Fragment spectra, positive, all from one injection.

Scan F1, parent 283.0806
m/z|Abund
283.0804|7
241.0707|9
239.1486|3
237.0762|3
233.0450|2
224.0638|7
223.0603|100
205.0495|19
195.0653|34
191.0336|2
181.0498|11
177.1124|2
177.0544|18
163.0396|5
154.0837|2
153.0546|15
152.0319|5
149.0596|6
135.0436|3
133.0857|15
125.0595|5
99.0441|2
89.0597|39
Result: C13H15O7+; most likely C13H14O7 as [M+H]+. No structure assigned. Retention time: 60 s.
Annotated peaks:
  m/z 89.0597 C4H9O2+
  m/z 125.0595 C7H9O2+
  m/z 149.0596 C9H9O2+
  m/z 153.0546 C8H9O3+
  m/z 163.0396 C9H7O3+
  m/z 177.0544 C10H9O3+
  m/z 181.0498 C9H9O4+
  m/z 195.0653 C10H11O4+ (loss of C3H4O3)
  m/z 205.0495 C11H9O4+ (loss of C2H6O3)
  m/z 223.0603 C11H11O5+ (loss of C2H4O2)
  m/z 241.0707 C11H13O6+ (loss of C2H2O)
  m/z 283.0804 C13H15O7+ precursor

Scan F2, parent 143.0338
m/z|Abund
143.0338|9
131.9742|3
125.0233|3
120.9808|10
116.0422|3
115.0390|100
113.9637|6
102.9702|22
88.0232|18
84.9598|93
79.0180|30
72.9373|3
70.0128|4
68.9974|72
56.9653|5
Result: Composition C6H7O4+; not identified further. Retention time: 83 s.
Annotated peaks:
  m/z 68.9974 C3HO2+ (loss of C3H6O2)
  m/z 79.0180 C5H3O+ (loss of CH2O2 + H2O)
  m/z 115.0390 C5H7O3+ (loss of CO)
  m/z 143.0338 C6H7O4+ precursor

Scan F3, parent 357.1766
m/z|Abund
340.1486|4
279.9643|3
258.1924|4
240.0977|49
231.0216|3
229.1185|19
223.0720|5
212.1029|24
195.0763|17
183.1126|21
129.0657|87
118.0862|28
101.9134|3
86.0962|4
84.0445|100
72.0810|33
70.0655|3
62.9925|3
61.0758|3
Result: Composition C15H25N4O6+; not identified further. Retention time: 62 s.
Candidates, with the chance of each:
  CC(C)C(NC(=O)C(CCC(N)=O)NC(=O)C1CCC(=O)N1)C(=O)O as [M+H]+ (in silico) (0.05)
  Gln-Glu-Val, CC(C)C(NC(=O)C(CCC(=O)O)NC(=O)C(N)CCC(N)=O)C(=O)O as [M+H-H2O]+ (0.04)
  Glu-Gln-Val, CC(C)C(NC(=O)C(CCC(N)=O)NC(=O)C(N)CCC(=O)O)C(=O)O as [M+H-H2O]+ (0.04)
  not listed (0.87)
Annotated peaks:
  m/z 72.0810 C4H10N+
  m/z 84.0445 C4H6NO+
  m/z 118.0862 C5H12NO2+
  m/z 129.0657 C5H9N2O2+
  m/z 183.1126 C9H15N2O2+
  m/z 195.0763 C9H11N2O3+
  m/z 212.1029 C9H14N3O3+
  m/z 223.0720 C10H11N2O4+
  m/z 229.1185 C10H17N2O4+
  m/z 240.0977 C10H14N3O4+

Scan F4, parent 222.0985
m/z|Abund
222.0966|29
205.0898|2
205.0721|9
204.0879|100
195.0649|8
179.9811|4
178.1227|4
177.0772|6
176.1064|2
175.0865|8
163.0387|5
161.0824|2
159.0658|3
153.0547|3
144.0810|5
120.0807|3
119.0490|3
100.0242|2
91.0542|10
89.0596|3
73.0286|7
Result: C9H12N5O2+; most likely C9H11N5O2 as [M+H]+. No structure assigned. Retention time: 46 s.
Annotated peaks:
  m/z 73.0286 C3H5O2+
  m/z 177.0772 C8H9N4O+ (loss of CH3NO)
  m/z 204.0879 C9H10N5O+ (loss of H2O)
  m/z 205.0721 C9H9N4O2+ (loss of NH3)
  m/z 222.0966 C9H12N5O2+ precursor

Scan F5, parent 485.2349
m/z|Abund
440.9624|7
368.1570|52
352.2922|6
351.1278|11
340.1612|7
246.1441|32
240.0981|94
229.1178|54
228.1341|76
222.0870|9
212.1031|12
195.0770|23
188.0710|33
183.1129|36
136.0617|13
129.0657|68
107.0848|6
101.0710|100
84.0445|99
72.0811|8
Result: C20H33N6O8+; most likely C20H32N6O8 as [M+H]+. No structure assigned. Retention time: 53 s.
Candidates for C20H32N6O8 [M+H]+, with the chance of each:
  CC(C)C(NC(=O)C(CCC(N)=O)NC(=O)C(CCC(N)=O)NC(=O)C1CCC(=O)N1)C(=O)O (in silico) (0.21)
  not listed (0.79)
Annotated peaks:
  m/z 72.0811 C4H10N+
  m/z 84.0445 C4H6NO+
  m/z 101.0710 C4H9N2O+
  m/z 107.0848 C8H11+
  m/z 129.0657 C5H9N2O2+
  m/z 136.0617 C5H6N5+
  m/z 183.1129 C9H15N2O2+
  m/z 188.0710 C11H10NO2+
  m/z 195.0770 C9H11N2O3+
  m/z 212.1031 C9H14N3O3+
  m/z 222.0870 C10H12N3O3+
  m/z 228.1341 C10H18N3O3+
  m/z 229.1178 C10H17N2O4+
  m/z 240.0981 C10H14N3O4+
  m/z 246.1441 C10H20N3O4+
  m/z 340.1612 C14H22N5O5+
  m/z 368.1570 C15H22N5O6+

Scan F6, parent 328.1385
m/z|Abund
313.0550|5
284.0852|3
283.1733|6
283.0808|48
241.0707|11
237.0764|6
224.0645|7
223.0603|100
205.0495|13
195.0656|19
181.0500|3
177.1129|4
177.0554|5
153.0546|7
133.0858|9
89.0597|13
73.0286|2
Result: C15H22NO7+; most likely C15H18O7 as [M+NH4]+. No structure assigned. Retention time: 82 s.
Annotated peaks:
  m/z 89.0597 C4H9O2+
  m/z 133.0858 C6H13O3+
  m/z 153.0546 C8H9O3+
  m/z 177.0554 C10H9O3+
  m/z 195.0656 C10H11O4+
  m/z 223.0603 C11H11O5+
  m/z 237.0764 C12H13O5+ (loss of C3H9NO2)
  m/z 241.0707 C11H13O6+ (loss of C4H9NO)
  m/z 283.0808 C13H15O7+ (loss of C2H7N)

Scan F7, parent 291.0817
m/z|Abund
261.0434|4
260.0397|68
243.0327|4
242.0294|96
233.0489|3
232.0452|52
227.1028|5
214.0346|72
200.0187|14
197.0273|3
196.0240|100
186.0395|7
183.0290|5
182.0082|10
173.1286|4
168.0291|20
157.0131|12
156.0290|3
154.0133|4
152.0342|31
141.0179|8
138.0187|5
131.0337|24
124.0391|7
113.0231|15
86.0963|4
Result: Composition C10H15N2O8+; not identified further. Retention time: 34 s.
Annotated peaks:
  m/z 86.0963 C5H12N+
  m/z 113.0231 C5H5O3+
  m/z 124.0391 C6H6NO2+
  m/z 131.0337 C5H7O4+
  m/z 138.0187 C6H4NO3+
  m/z 141.0179 C6H5O4+
  m/z 152.0342 C7H6NO3+
  m/z 157.0131 C6H5O5+
  m/z 168.0291 C7H6NO4+
  m/z 182.0082 C7H4NO5+
  m/z 183.0290 C8H7O5+
  m/z 186.0395 C7H8NO5+
  m/z 196.0240 C8H6NO5+ (loss of C2H9NO3)
  m/z 200.0187 C7H6NO6+ (loss of C3H9NO2)
  m/z 214.0346 C8H8NO6+ (loss of C2H7NO2)
  m/z 232.0452 C8H10NO7+ (loss of C2H5NO)
  m/z 242.0294 C9H8NO7+ (loss of CH7NO)
  m/z 260.0397 C9H10NO8+ (loss of CH5N)

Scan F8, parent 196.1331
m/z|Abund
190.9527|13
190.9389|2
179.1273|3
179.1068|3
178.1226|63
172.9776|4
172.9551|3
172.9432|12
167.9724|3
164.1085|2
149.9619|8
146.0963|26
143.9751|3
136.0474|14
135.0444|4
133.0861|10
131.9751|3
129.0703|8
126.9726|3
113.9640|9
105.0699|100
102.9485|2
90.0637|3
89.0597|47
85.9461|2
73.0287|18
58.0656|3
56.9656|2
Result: Composition C11H18NO2+; not identified further. Retention time: 70 s.
Annotated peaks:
  m/z 73.0287 C3H5O2+
  m/z 105.0699 C8H9+ (loss of C3H9NO2)
  m/z 129.0703 C10H9+ (loss of CH9NO2)
  m/z 146.0963 C10H12N+ (loss of CH6O2)
  m/z 178.1226 C11H16NO+ (loss of H2O)

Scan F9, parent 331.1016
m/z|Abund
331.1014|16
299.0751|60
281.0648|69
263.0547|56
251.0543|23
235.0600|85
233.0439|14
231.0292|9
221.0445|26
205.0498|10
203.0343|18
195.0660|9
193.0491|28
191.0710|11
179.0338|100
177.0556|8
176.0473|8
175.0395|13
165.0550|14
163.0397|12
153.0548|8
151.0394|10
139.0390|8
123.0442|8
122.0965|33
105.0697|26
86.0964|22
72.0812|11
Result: Formula C14H18O9 ([M+H]+), rings plus double bonds: 6. No structure assigned. Retention time: 40 s.
Annotated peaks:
  m/z 105.0697 C8H9+
  m/z 123.0442 C7H7O2+
  m/z 139.0390 C7H7O3+
  m/z 151.0394 C8H7O3+
  m/z 153.0548 C8H9O3+
  m/z 163.0397 C9H7O3+
  m/z 165.0550 C9H9O3+
  m/z 175.0395 C10H7O3+
  m/z 179.0338 C9H7O4+
  m/z 191.0710 C11H11O3+
  m/z 193.0491 C10H9O4+
  m/z 195.0660 C10H11O4+
  m/z 203.0343 C11H7O4+
  m/z 205.0498 C11H9O4+
  m/z 221.0445 C11H9O5+
  m/z 231.0292 C12H7O5+
  m/z 233.0439 C12H9O5+ (loss of C2H10O4)
  m/z 235.0600 C12H11O5+ (loss of C2H8O4)
  m/z 251.0543 C12H11O6+ (loss of C2H8O3)
  m/z 263.0547 C13H11O6+ (loss of CH8O3)
  m/z 281.0648 C13H13O7+ (loss of CH6O2)
  m/z 299.0751 C13H15O8+ (loss of CH4O)
  m/z 331.1014 C14H19O9+ precursor

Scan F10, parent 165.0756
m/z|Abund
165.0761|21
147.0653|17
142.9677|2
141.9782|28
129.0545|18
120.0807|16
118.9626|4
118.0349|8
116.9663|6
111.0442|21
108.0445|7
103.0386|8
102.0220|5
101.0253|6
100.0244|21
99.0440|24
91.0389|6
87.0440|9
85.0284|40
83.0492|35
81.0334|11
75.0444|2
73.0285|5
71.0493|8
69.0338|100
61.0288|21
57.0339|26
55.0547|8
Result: C6H14O6, [M+H-H2O]+: Mannitol or an isomer (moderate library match). OCC(O)C(O)C(O)C(O)CO. Retention time: 45 s.
Annotated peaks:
  m/z 55.0547 C4H7+
  m/z 57.0339 C3H5O+
  m/z 61.0288 C2H5O2+
  m/z 69.0338 C4H5O+ (loss of C2H8O4)
  m/z 71.0493 C4H7O+ (loss of C2H6O4)
  m/z 73.0285 C3H5O2+ (loss of C3H8O3)
  m/z 81.0334 C5H5O+ (loss of CH8O4)
  m/z 83.0492 C5H7O+ (loss of CH6O4)
  m/z 85.0284 C4H5O2+ (loss of C2H8O3)
  m/z 87.0440 C4H7O2+ (loss of C2H6O3)
  m/z 91.0389 C3H7O3+ (loss of C3H6O2)
  m/z 99.0440 C5H7O2+ (loss of CH6O3)
  m/z 103.0386 C4H7O3+ (loss of C2H6O2)
  m/z 111.0442 C6H7O2+ (loss of 3 H2O)
  m/z 129.0545 C6H9O3+ (loss of 2 H2O)
  m/z 147.0653 C6H11O4+ (loss of H2O)
  m/z 165.0761 C6H13O5+ precursor

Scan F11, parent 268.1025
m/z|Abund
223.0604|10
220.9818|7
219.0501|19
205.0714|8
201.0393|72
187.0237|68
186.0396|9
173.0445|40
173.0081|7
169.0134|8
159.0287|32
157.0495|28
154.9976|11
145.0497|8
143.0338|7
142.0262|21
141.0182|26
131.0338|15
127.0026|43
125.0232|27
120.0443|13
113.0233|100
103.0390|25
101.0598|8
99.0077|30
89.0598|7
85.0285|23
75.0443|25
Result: C9H18NO8+; most likely C9H14O8 as [M+NH4]+. No structure assigned. Retention time: 36 s.
Annotated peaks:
  m/z 75.0443 C3H7O2+
  m/z 85.0285 C4H5O2+
  m/z 89.0598 C4H9O2+
  m/z 99.0077 C4H3O3+
  m/z 101.0598 C5H9O2+
  m/z 103.0390 C4H7O3+
  m/z 113.0233 C5H5O3+
  m/z 125.0232 C6H5O3+
  m/z 127.0026 C5H3O4+
  m/z 131.0338 C5H7O4+
  m/z 141.0182 C6H5O4+
  m/z 142.0262 C6H6O4+•
  m/z 143.0338 C6H7O4+
  m/z 145.0497 C6H9O4+
  m/z 157.0495 C7H9O4+
  m/z 159.0287 C6H7O5+
  m/z 169.0134 C7H5O5+ (loss of C2H13NO3)
  m/z 173.0081 C6H5O6+ (loss of C3H13NO2)
  m/z 173.0445 C7H9O5+ (loss of C2H9NO3)
  m/z 186.0396 C7H8NO5+ (loss of C2H10O3)
  m/z 187.0237 C7H7O6+ (loss of C2H11NO2)
  m/z 201.0393 C8H9O6+ (loss of CH9NO2)
  m/z 205.0714 C8H13O6+ (loss of CH5NO2)
  m/z 219.0501 C8H11O7+ (loss of CH7NO)

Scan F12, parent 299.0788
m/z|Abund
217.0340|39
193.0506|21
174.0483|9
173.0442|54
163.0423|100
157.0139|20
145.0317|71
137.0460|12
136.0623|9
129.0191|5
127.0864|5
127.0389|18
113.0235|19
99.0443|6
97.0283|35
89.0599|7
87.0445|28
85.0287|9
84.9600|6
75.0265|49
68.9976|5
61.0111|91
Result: Formula C11H14N4O4S, ion [M+H]+. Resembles 5'-Methylthioinosine (CSCC1OC(n2cnc3c(=O)nc[nH]c32)C(O)C1O) but not peak for peak; possibly an isomer. Retention time: 77 s.
Annotated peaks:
  m/z 61.0111 C2H5S+
  m/z 75.0265 C3H7S+
  m/z 97.0283 C5H5O2+
  m/z 137.0460 C5H5N4O+
  m/z 145.0317 C6H9O2S+
  m/z 163.0423 C6H11O3S+

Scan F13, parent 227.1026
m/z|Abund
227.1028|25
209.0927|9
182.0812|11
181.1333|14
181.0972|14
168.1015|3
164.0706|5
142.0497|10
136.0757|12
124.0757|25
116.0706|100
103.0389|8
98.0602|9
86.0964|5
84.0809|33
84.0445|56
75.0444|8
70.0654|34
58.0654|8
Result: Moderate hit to PyroGlu-Pro, O=C1CCC(C(=O)N2CCCC2C(=O)O)N1; C10H14N2O4 as [M+H]+. The formula is firmer than the structure. Retention time: 32 s.
Annotated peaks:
  m/z 70.0654 C4H8N+
  m/z 84.0445 C4H6NO+
  m/z 84.0809 C5H10N+
  m/z 86.0964 C5H12N+
  m/z 98.0602 C5H8NO+
  m/z 116.0706 C5H10NO2+
  m/z 136.0757 C8H10NO+ (loss of C2H5NO3)
  m/z 164.0706 C9H10NO2+ (loss of CH5NO2)
  m/z 181.0972 C9H13N2O2+ (loss of CH2O2)
  m/z 182.0812 C9H12NO3+ (loss of CH3NO)
  m/z 209.0927 C10H13N2O3+ (loss of H2O)
  m/z 227.1028 C10H15N2O4+ precursor

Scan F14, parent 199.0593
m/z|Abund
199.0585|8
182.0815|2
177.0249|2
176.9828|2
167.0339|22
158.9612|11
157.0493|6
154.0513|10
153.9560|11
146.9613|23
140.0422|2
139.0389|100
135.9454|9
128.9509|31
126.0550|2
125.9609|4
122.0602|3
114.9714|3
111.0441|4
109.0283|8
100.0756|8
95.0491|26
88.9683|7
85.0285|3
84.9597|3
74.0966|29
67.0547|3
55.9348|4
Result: C9H11O5+; most likely C9H10O5 as [M+H]+. No structure assigned. Retention time: 40 s.
Annotated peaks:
  m/z 95.0491 C6H7O+
  m/z 109.0283 C6H5O2+ (loss of C3H6O3)
  m/z 139.0389 C7H7O3+ (loss of C2H4O2)
  m/z 157.0493 C7H9O4+ (loss of C2H2O)
  m/z 167.0339 C8H7O4+ (loss of CH4O)
  m/z 199.0585 C9H11O5+ precursor

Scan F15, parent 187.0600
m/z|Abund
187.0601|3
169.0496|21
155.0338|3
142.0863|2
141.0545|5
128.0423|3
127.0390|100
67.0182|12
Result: C8H11O5+; most likely C8H10O5 as [M+H]+. No structure assigned. Retention time: 36 s.
Candidates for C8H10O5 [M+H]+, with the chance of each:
  methyl 2-(3-methoxy-5-oxo-2H-furan-2-yl)acetate, COC(=O)CC1OC(=O)C=C1OC (0.17)
  Kjellmanianone, COC(=O)C1(O)CC(OC)=CC1=O (0.10)
  COC(=O)C1CC(OC)=CC(=O)O1 (in silico) (0.04)
  methyl 2-(4-hydroxy-3-methyl-5-oxo-2H-furan-2-yl)acetate, COC(=O)CC1OC(=O)C(O)=C1C (0.04)
  not listed (0.65)
Annotated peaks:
  m/z 67.0182 C4H3O+
  m/z 127.0390 C6H7O3+ (loss of C2H4O2)
  m/z 141.0545 C7H9O3+ (loss of CH2O2)
  m/z 169.0496 C8H9O4+ (loss of H2O)
  m/z 187.0601 C8H11O5+ precursor

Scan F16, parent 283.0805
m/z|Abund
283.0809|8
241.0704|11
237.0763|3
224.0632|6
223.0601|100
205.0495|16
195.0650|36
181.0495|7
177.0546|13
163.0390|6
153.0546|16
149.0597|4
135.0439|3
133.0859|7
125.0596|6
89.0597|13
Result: Composition C13H15O7+; not identified further. Retention time: 81 s.
Annotated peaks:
  m/z 89.0597 C4H9O2+
  m/z 125.0596 C7H9O2+
  m/z 153.0546 C8H9O3+
  m/z 163.0390 C9H7O3+
  m/z 177.0546 C10H9O3+
  m/z 181.0495 C9H9O4+
  m/z 195.0650 C10H11O4+ (loss of C3H4O3)
  m/z 205.0495 C11H9O4+ (loss of C2H6O3)
  m/z 223.0601 C11H11O5+ (loss of C2H4O2)
  m/z 241.0704 C11H13O6+ (loss of C2H2O)
  m/z 283.0809 C13H15O7+ precursor

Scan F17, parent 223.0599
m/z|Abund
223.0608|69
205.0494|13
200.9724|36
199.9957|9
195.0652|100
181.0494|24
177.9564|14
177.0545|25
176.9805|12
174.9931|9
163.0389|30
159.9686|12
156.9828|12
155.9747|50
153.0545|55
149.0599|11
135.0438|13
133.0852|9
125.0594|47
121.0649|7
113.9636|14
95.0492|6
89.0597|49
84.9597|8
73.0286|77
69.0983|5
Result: Composition C11H11O5+; not identified further. Retention time: 63 s.
Annotated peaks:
  m/z 73.0286 C3H5O2+
  m/z 95.0492 C6H7O+
  m/z 121.0649 C8H9O+
  m/z 125.0594 C7H9O2+ (loss of C4H2O3)
  m/z 135.0438 C8H7O2+ (loss of C3H4O3)
  m/z 149.0599 C9H9O2+ (loss of C2H2O3)
  m/z 153.0545 C8H9O3+ (loss of C3H2O2)
  m/z 163.0389 C9H7O3+ (loss of C2H4O2)
  m/z 177.0545 C10H9O3+ (loss of CH2O2)
  m/z 181.0494 C9H9O4+ (loss of C2H2O)
  m/z 195.0652 C10H11O4+ (loss of CO)
  m/z 205.0494 C11H9O4+ (loss of H2O)
  m/z 223.0608 C11H11O5+ precursor

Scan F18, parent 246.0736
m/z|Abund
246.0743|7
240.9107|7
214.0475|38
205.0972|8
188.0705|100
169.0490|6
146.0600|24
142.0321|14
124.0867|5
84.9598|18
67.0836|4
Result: Not annotated. Retention time: 59 s.

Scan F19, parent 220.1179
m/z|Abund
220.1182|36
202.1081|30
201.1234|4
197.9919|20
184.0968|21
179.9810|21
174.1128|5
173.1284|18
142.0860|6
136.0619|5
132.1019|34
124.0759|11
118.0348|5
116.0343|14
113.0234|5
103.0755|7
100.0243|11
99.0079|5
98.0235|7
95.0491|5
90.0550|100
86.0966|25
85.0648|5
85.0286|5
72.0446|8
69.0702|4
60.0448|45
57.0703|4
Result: [M+H]+ of C9H17NO5. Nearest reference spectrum pantothenic acid, OC(=O)CCNC(=O)C(O)C(C)(C)CO; the fit is partial, so an isomer is as likely. Retention time: 34 s.
Annotated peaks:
  m/z 57.0703 C4H9+
  m/z 69.0702 C5H9+
  m/z 72.0446 C3H6NO+
  m/z 85.0648 C5H9O+
  m/z 86.0966 C5H12N+
  m/z 90.0550 C3H8NO2+
  m/z 95.0491 C6H7O+
  m/z 98.0235 C4H4NO2+
  m/z 103.0755 C5H11O2+
  m/z 116.0343 C4H6NO3+
  m/z 124.0759 C7H10NO+ (loss of C2H8O4)
  m/z 142.0860 C7H12NO2+ (loss of C2H6O3)
  m/z 174.1128 C8H16NO3+ (loss of CH2O2)
  m/z 184.0968 C9H14NO3+ (loss of 2 H2O)
  m/z 202.1081 C9H16NO4+ (loss of H2O)
  m/z 220.1182 C9H18NO5+ precursor

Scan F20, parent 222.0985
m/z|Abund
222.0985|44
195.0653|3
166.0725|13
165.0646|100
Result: Composition C9H12N5O2+; not identified further. Retention time: 80 s.
Annotated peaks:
  m/z 165.0646 C6H7N5O+•
  m/z 166.0725 C6H8N5O+ (loss of C3H4O)
  m/z 222.0985 C9H12N5O2+ precursor

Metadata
Source given for the study: environmental samples
Acquired on: Q Exactive
Preparation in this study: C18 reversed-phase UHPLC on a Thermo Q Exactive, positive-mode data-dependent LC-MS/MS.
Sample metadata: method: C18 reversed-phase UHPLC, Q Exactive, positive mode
Dataset: EMP 500 Metabolomics
